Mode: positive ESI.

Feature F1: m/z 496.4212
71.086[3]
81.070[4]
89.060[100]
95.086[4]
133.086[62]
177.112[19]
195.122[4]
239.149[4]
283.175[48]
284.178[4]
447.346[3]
Ion C26H58NO7+, likely [M+NH4]+ of C26H54O7; structure open. Class: Organooxygen compounds. Elutes at 5.4 min.
Chance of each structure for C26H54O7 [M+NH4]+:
- 3,6,9,12,15,18-Hexaoxadotriacontan-1-ol, CCCCCCCCCCCCCCOCCOCCOCCOCCOCCOCCO: 0.30
- CCCCCCCCCCCCC(C)OCCOCCOCCOCCOCCOCCO (in silico): 0.07
- other: 0.63
Peak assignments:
- m/z 283.175 C12H27O7+
- m/z 195.122 C8H19O5+
- m/z 95.086 C7H11+

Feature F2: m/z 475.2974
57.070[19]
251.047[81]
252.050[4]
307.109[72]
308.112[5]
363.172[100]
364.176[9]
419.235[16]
Ion C28H44O4P+, likely [M+H]+ of C28H43O4P; structure open. Class: Organic phosphoric acids and derivatives. Elutes at 5.4 min.
Chance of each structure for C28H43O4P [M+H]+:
- bis(2,4-ditert-butylphenyl) hydrogen phosphate, CC(C)(C)c1ccc(OP(=O)(O)Oc2ccc(C(C)(C)C)cc2C(C)(C)C)c(C(C)(C)C)c1: 0.30
- bis(2,6-ditert-butylphenyl) hydrogen phosphate, CC(C)(C)c1cccc(C(C)(C)C)c1OP(=O)(O)Oc1c(C(C)(C)C)cccc1C(C)(C)C: 0.07
- CC(C)(C)CC(C)(C)c1ccc(OP(=O)(O)Oc2ccc(C(C)(C)CC(C)(C)C)cc2)cc1: 0.04
- bis(3,5-ditert-butylphenyl) hydrogen phosphate, CC(C)(C)c1cc(OP(=O)(O)Oc2cc(C(C)(C)C)cc(C(C)(C)C)c2)cc(C(C)(C)C)c1: 0.03
- other: 0.56
Peak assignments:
- m/z 419.235 C24H36O4P+ (C4H8 lost)
- m/z 363.172 C20H28O4P+
- m/z 307.109 C16H20O4P+
- m/z 251.047 C12H12O4P+
- m/z 57.070 C4H9+

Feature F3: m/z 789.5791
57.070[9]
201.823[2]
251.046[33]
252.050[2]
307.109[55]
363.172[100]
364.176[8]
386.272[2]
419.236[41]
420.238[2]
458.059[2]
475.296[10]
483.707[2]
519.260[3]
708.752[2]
Unknown. Elutes at 5.5 min.

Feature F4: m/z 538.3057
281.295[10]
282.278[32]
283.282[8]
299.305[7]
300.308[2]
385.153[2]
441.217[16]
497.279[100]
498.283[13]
Unassigned. Elutes at 5.5 min.

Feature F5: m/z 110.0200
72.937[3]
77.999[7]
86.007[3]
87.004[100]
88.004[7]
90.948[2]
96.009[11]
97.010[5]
Unknown. Elutes at 5.5 min.

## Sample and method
Source given for the study: environmental samples
MS platform: Q Exactive
Study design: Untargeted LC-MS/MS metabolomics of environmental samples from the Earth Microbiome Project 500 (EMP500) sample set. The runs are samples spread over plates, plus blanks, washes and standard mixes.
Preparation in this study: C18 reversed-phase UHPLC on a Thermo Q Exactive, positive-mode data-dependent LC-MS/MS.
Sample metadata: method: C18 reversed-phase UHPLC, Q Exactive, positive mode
Title: EMP 500 Metabolomics
Keywords: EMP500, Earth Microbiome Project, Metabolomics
